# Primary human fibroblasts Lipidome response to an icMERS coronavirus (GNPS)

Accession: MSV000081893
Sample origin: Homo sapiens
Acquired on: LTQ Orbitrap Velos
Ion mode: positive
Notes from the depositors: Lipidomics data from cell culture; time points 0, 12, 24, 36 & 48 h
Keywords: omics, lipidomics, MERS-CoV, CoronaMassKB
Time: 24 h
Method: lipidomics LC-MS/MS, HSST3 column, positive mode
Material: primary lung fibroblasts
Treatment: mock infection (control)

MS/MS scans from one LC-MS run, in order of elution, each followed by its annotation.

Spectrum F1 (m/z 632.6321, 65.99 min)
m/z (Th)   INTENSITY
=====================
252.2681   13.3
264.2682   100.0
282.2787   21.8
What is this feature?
[M+H-H2O]+ of Cer 18:1;O2/24:0, C42H83NO3 (rule-based lipid annotation).
Peak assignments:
  252.2681 = C17H34N+
  264.2682 = C18H34N+
  282.2787 = C18H36NO+

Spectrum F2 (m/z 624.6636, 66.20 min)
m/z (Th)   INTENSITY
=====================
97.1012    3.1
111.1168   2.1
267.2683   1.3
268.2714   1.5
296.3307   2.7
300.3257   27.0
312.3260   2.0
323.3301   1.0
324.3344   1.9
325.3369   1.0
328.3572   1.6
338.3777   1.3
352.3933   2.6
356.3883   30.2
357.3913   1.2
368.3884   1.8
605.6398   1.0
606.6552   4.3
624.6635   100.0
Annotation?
Formula C41H85NO2 ([M+H]+), rings plus double bonds: 0. No structure assigned.
Peak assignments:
  97.1012 = C7H13+
  111.1168 = C8H15+
  267.2683 = C18H35O+
  296.3307 = C20H42N+
  300.3257 = C19H42NO+
  312.3260 = C20H42NO+
  328.3572 = C21H46NO+
  338.3777 = C23H48N+
  352.3933 = C24H50N+
  356.3883 = C23H50NO+
  368.3884 = C24H50NO+
  606.6552 = C41H84NO+
  624.6635 = C41H86NO2+ (precursor)

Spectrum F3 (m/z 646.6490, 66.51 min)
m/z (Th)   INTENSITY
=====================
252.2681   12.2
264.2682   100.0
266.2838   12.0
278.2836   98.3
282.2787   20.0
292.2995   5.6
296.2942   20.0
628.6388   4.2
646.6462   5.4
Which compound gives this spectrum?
Fragments are those of a ceramide. Mass fits Cer 43:1;O2, C43H85NO3, as [M+H-H2O]+.
Peak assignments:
  252.2681 = C17H34N+
  264.2682 = C18H34N+
  266.2838 = C18H36N+
  278.2836 = C19H36N+
  282.2787 = C18H36NO+
  292.2995 = C20H38N+
  296.2942 = C19H38NO+
  628.6388 = C43H82NO+
  646.6462 = C43H84NO2+ (precursor)

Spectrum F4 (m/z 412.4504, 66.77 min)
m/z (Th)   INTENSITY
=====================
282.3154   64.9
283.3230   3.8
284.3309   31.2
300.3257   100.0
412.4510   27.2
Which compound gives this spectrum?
Ion C27H58NO+, likely [M]+ of C27H58NO; structure open. Likely class: Organonitrogen compounds.
Peak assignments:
  282.3154 = C19H40N+
  284.3309 = C19H42N+
  300.3257 = C19H42NO+
  412.4510 = C27H58NO+ (precursor)

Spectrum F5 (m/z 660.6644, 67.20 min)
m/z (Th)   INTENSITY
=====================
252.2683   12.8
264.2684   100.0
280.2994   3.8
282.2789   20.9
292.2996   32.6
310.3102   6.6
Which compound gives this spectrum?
Level 3: Cer 44:1;O2 | C44H87NO3 | [M+H-H2O]+.
Peak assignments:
  252.2683 = C17H34N+
  264.2684 = C18H34N+
  282.2789 = C18H36NO+
  292.2996 = C20H38N+
  310.3102 = C20H40NO+

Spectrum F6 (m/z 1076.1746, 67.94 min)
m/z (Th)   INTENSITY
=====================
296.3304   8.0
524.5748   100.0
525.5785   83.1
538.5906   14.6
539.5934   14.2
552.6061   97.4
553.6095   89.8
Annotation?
Unassigned.

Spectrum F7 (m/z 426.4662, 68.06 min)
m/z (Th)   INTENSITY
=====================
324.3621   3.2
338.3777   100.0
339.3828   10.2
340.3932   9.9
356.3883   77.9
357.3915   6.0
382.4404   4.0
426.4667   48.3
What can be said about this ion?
The ion is C28H60NO+. Likely class: Organonitrogen compounds.
Peak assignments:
  338.3777 = C23H48N+
  340.3932 = C23H50N+
  356.3883 = C23H50NO+
  382.4404 = C26H56N+
  426.4667 = C28H60NO+ (precursor)

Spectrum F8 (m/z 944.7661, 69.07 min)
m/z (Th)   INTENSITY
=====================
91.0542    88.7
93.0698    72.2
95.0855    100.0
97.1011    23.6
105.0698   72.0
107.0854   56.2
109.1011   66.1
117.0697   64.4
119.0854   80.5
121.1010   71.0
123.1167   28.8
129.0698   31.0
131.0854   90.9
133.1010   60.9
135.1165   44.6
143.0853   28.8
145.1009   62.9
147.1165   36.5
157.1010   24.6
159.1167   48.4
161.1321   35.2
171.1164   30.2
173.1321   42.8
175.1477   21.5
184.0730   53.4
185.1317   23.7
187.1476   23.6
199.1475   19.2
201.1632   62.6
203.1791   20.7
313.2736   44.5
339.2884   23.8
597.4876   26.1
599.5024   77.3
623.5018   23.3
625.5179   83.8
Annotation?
Lipid: TG 58:10 (C61H98O6, [M+NH4]+). Sum composition; the individual chains are not resolved.
Peak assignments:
  91.0542 = C7H7+
  93.0698 = C7H9+
  95.0855 = C7H11+
  97.1011 = C7H13+
  105.0698 = C8H9+
  107.0854 = C8H11+
  109.1011 = C8H13+
  117.0697 = C9H9+
  119.0854 = C9H11+
  121.1010 = C9H13+
  123.1167 = C9H15+
  129.0698 = C10H9+
  131.0854 = C10H11+
  133.1010 = C10H13+
  135.1165 = C10H15+
  143.0853 = C11H11+
  145.1009 = C11H13+
  147.1165 = C11H15+
  157.1010 = C12H13+
  159.1167 = C12H15+
  161.1321 = C12H17+
  171.1164 = C13H15+
  173.1321 = C13H17+
  175.1477 = C13H19+
  185.1317 = C14H17+
  187.1476 = C14H19+
  199.1475 = C15H19+
  201.1632 = C15H21+
  203.1791 = C15H23+
  313.2736 = C19H37O3+
  339.2884 = C21H39O3+
  597.4876 = C39H65O4+
  599.5024 = C39H67O4+
  623.5018 = C41H67O4+
  625.5179 = C41H69O4+

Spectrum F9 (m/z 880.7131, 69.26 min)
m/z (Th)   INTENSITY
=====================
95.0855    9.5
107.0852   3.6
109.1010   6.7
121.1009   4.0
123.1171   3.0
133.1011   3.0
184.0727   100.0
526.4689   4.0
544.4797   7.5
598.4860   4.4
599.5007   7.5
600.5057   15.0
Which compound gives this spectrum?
Lipid: PC O-44:4 (C52H98NO7P, [M+H]+).
Peak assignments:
  95.0855 = C7H11+
  109.1010 = C8H13+
  121.1009 = C9H13+
  184.0727 = C5H15NO4P+
  544.4797 = C32H67NO3P+
  598.4860 = C31H69NO7P+
  599.5007 = C39H67O4+
  600.5057 = C35H71NO4P+

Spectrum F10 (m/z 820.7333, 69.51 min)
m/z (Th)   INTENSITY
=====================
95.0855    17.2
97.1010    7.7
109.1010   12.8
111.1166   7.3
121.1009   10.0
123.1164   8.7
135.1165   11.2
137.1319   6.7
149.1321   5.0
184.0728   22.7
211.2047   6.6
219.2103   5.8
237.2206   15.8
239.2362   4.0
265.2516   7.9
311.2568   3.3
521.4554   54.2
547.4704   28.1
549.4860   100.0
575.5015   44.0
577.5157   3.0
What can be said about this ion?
Level 3: TG 48:2 | C51H94O6 | [M+NH4]+.
Peak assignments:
  95.0855 = C7H11+
  97.1010 = C7H13+
  109.1010 = C8H13+
  111.1166 = C8H15+
  121.1009 = C9H13+
  123.1164 = C9H15+
  135.1165 = C10H15+
  137.1319 = C10H17+
  149.1321 = C11H17+
  211.2047 = C14H27O+
  219.2103 = C16H27+
  237.2206 = C16H29O+
  265.2516 = C18H33O+
  521.4554 = C33H61O4+
  547.4704 = C35H63O4+
  549.4860 = C35H65O4+
  575.5015 = C37H67O4+

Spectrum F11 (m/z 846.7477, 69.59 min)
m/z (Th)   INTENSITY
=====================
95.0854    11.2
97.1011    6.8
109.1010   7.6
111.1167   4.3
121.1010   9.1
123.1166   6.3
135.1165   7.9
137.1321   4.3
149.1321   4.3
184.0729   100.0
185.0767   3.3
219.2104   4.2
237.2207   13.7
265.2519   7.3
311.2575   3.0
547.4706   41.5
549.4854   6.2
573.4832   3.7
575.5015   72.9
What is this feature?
Lipid: TG 50:3 (C53H96O6, [M+NH4]+).
Peak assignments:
  95.0854 = C7H11+
  97.1011 = C7H13+
  109.1010 = C8H13+
  111.1167 = C8H15+
  121.1010 = C9H13+
  123.1166 = C9H15+
  135.1165 = C10H15+
  137.1321 = C10H17+
  149.1321 = C11H17+
  219.2104 = C16H27+
  237.2207 = C16H29O+
  265.2519 = C18H33O+
  547.4706 = C35H63O4+
  549.4854 = C35H65O4+
  575.5015 = C37H67O4+

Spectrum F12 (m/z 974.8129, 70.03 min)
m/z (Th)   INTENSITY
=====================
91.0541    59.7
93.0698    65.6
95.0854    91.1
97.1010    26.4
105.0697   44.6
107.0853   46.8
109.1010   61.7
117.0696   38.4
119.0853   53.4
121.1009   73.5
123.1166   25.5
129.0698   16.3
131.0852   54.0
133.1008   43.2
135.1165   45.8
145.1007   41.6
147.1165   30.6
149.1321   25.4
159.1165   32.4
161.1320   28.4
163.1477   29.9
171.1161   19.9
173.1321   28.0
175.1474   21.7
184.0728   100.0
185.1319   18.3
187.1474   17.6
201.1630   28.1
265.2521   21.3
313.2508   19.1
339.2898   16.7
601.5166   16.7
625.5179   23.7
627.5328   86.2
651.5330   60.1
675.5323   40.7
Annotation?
triacylglycerol; TG 60:9; C63H104O6; [M+NH4]+.
Peak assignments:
  91.0541 = C7H7+
  93.0698 = C7H9+
  95.0854 = C7H11+
  97.1010 = C7H13+
  105.0697 = C8H9+
  107.0853 = C8H11+
  109.1010 = C8H13+
  117.0696 = C9H9+
  119.0853 = C9H11+
  121.1009 = C9H13+
  123.1166 = C9H15+
  129.0698 = C10H9+
  131.0852 = C10H11+
  133.1008 = C10H13+
  135.1165 = C10H15+
  145.1007 = C11H13+
  147.1165 = C11H15+
  149.1321 = C11H17+
  159.1165 = C12H15+
  161.1320 = C12H17+
  163.1477 = C12H19+
  171.1161 = C13H15+
  173.1321 = C13H17+
  175.1474 = C13H19+
  185.1319 = C14H17+
  187.1474 = C14H19+
  201.1630 = C15H21+
  265.2521 = C18H33O+
  313.2508 = C22H33O+
  339.2898 = C21H39O3+
  601.5166 = C39H69O4+
  625.5179 = C41H69O4+
  627.5328 = C41H71O4+
  651.5330 = C43H71O4+
  675.5323 = C45H71O4+

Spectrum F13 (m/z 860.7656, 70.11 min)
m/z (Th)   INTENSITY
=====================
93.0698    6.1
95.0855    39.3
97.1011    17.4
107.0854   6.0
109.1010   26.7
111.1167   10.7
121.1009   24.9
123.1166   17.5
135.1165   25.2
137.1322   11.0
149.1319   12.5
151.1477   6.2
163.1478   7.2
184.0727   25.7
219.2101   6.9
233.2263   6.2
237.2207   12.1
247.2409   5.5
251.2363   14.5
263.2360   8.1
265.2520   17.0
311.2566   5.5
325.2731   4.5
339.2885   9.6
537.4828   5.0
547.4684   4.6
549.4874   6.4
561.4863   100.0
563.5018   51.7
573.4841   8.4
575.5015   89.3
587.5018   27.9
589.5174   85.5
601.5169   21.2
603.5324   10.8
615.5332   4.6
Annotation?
Level 3: TG 51:3 | C54H98O6 | [M+NH4]+.
Peak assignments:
  93.0698 = C7H9+
  95.0855 = C7H11+
  97.1011 = C7H13+
  107.0854 = C8H11+
  109.1010 = C8H13+
  111.1167 = C8H15+
  121.1009 = C9H13+
  123.1166 = C9H15+
  135.1165 = C10H15+
  137.1322 = C10H17+
  149.1319 = C11H17+
  151.1477 = C11H19+
  163.1478 = C12H19+
  219.2101 = C16H27+
  233.2263 = C17H29+
  237.2207 = C16H29O+
  247.2409 = C18H31+
  251.2363 = C17H31O+
  263.2360 = C18H31O+
  265.2520 = C18H33O+
  311.2566 = C19H35O3+
  325.2731 = C20H37O3+
  339.2885 = C21H39O3+
  537.4828 = C34H65O4+
  547.4684 = C35H63O4+
  549.4874 = C35H65O4+
  561.4863 = C36H65O4+
  563.5018 = C36H67O4+
  573.4841 = C37H65O4+
  575.5015 = C37H67O4+
  587.5018 = C38H67O4+
  589.5174 = C38H69O4+
  601.5169 = C39H69O4+
  603.5324 = C39H71O4+
  615.5332 = C40H71O4+

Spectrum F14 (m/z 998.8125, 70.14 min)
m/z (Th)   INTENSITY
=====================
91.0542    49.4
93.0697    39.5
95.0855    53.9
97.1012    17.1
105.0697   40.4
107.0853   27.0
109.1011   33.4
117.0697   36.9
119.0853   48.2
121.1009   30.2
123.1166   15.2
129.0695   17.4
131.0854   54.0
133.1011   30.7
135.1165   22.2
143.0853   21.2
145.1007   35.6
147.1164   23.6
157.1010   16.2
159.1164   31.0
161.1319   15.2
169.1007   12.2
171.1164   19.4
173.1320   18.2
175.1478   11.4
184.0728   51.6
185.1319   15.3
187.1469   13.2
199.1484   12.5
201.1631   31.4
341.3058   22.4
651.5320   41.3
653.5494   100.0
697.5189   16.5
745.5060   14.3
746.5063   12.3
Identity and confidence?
Level 3: TG 62:11 | C65H104O6 | [M+NH4]+.
Peak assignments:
  91.0542 = C7H7+
  93.0697 = C7H9+
  95.0855 = C7H11+
  97.1012 = C7H13+
  105.0697 = C8H9+
  107.0853 = C8H11+
  109.1011 = C8H13+
  117.0697 = C9H9+
  119.0853 = C9H11+
  121.1009 = C9H13+
  123.1166 = C9H15+
  129.0695 = C10H9+
  131.0854 = C10H11+
  133.1011 = C10H13+
  135.1165 = C10H15+
  143.0853 = C11H11+
  145.1007 = C11H13+
  147.1164 = C11H15+
  157.1010 = C12H13+
  159.1164 = C12H15+
  161.1319 = C12H17+
  169.1007 = C13H13+
  171.1164 = C13H15+
  173.1320 = C13H17+
  175.1478 = C13H19+
  185.1319 = C14H17+
  187.1469 = C14H19+
  199.1484 = C15H19+
  201.1631 = C15H21+
  341.3058 = C21H41O3+
  651.5320 = C43H71O4+
  653.5494 = C43H73O4+
  697.5189 = C47H69O4+

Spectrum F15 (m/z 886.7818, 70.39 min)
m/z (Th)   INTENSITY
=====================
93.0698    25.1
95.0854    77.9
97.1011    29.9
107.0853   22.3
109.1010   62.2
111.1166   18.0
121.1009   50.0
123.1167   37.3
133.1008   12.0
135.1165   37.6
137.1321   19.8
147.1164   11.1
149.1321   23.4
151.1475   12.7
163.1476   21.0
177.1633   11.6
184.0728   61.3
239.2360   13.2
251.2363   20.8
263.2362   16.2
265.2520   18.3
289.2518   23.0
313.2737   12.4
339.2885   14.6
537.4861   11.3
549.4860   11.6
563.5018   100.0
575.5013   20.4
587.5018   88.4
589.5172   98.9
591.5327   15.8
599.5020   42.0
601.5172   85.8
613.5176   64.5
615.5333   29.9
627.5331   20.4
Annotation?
[M+NH4]+ of TG 53:4, C56H100O6 (rule-based lipid annotation).
Peak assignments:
  93.0698 = C7H9+
  95.0854 = C7H11+
  97.1011 = C7H13+
  107.0853 = C8H11+
  109.1010 = C8H13+
  111.1166 = C8H15+
  121.1009 = C9H13+
  123.1167 = C9H15+
  133.1008 = C10H13+
  135.1165 = C10H15+
  137.1321 = C10H17+
  147.1164 = C11H15+
  149.1321 = C11H17+
  151.1475 = C11H19+
  163.1476 = C12H19+
  177.1633 = C13H21+
  239.2360 = C16H31O+
  251.2363 = C17H31O+
  263.2362 = C18H31O+
  265.2520 = C18H33O+
  289.2518 = C20H33O+
  313.2737 = C19H37O3+
  339.2885 = C21H39O3+
  537.4861 = C34H65O4+
  549.4860 = C35H65O4+
  563.5018 = C36H67O4+
  575.5013 = C37H67O4+
  587.5018 = C38H67O4+
  589.5172 = C38H69O4+
  591.5327 = C38H71O4+
  599.5020 = C39H67O4+
  601.5172 = C39H69O4+
  613.5176 = C40H69O4+
  615.5333 = C40H71O4+
  627.5331 = C41H71O4+

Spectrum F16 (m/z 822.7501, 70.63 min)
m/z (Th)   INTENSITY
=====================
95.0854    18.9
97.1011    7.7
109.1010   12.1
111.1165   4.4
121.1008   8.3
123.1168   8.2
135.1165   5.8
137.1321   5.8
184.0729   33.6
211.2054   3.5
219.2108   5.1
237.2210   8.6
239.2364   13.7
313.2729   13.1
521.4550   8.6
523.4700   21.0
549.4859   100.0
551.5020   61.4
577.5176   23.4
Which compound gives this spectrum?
[M+NH4]+ of TG 48:1, C51H96O6 (rule-based lipid annotation).
Peak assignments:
  95.0854 = C7H11+
  97.1011 = C7H13+
  109.1010 = C8H13+
  111.1165 = C8H15+
  121.1008 = C9H13+
  123.1168 = C9H15+
  135.1165 = C10H15+
  137.1321 = C10H17+
  219.2108 = C16H27+
  237.2210 = C16H29O+
  239.2364 = C16H31O+
  313.2729 = C19H37O3+
  521.4550 = C33H61O4+
  523.4700 = C33H63O4+
  549.4859 = C35H65O4+
  551.5020 = C35H67O4+
  577.5176 = C37H69O4+

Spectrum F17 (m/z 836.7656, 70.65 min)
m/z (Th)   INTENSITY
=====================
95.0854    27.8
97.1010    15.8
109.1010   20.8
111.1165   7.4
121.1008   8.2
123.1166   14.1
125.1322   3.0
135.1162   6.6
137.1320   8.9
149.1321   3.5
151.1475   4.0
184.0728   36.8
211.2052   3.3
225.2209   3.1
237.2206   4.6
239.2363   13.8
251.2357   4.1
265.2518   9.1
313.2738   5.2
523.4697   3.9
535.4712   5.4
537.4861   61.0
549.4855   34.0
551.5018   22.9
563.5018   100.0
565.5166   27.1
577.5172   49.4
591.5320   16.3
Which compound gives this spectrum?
[M+NH4]+ of TG 49:1, C52H98O6 (rule-based lipid annotation).
Peak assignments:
  95.0854 = C7H11+
  97.1010 = C7H13+
  109.1010 = C8H13+
  111.1165 = C8H15+
  121.1008 = C9H13+
  123.1166 = C9H15+
  135.1162 = C10H15+
  137.1320 = C10H17+
  237.2206 = C16H29O+
  239.2363 = C16H31O+
  251.2357 = C17H31O+
  265.2518 = C18H33O+
  313.2738 = C19H37O3+
  535.4712 = C34H63O4+
  537.4861 = C34H65O4+
  549.4855 = C35H65O4+
  551.5018 = C35H67O4+
  563.5018 = C36H67O4+
  565.5166 = C36H69O4+
  577.5172 = C37H69O4+
  591.5320 = C38H71O4+

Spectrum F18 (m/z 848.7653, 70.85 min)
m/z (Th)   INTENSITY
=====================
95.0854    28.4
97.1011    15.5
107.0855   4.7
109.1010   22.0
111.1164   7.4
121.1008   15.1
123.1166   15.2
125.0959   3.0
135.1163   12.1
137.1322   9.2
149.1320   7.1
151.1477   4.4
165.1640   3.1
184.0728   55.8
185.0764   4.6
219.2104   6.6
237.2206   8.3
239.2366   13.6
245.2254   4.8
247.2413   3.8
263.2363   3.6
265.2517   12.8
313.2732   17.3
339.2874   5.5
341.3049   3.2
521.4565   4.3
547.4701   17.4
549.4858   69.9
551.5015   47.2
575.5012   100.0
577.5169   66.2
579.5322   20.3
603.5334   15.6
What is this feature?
[M+NH4]+ of TG 50:2, C53H98O6 (rule-based lipid annotation).
Peak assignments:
  95.0854 = C7H11+
  97.1011 = C7H13+
  107.0855 = C8H11+
  109.1010 = C8H13+
  111.1164 = C8H15+
  121.1008 = C9H13+
  123.1166 = C9H15+
  135.1163 = C10H15+
  137.1322 = C10H17+
  149.1320 = C11H17+
  151.1477 = C11H19+
  219.2104 = C16H27+
  237.2206 = C16H29O+
  239.2366 = C16H31O+
  245.2254 = C18H29+
  265.2517 = C18H33O+
  313.2732 = C19H37O3+
  339.2874 = C21H39O3+
  521.4565 = C33H61O4+
  547.4701 = C35H63O4+
  549.4858 = C35H65O4+
  551.5015 = C35H67O4+
  575.5012 = C37H67O4+
  577.5169 = C37H69O4+
  579.5322 = C37H71O4+
  603.5334 = C39H71O4+
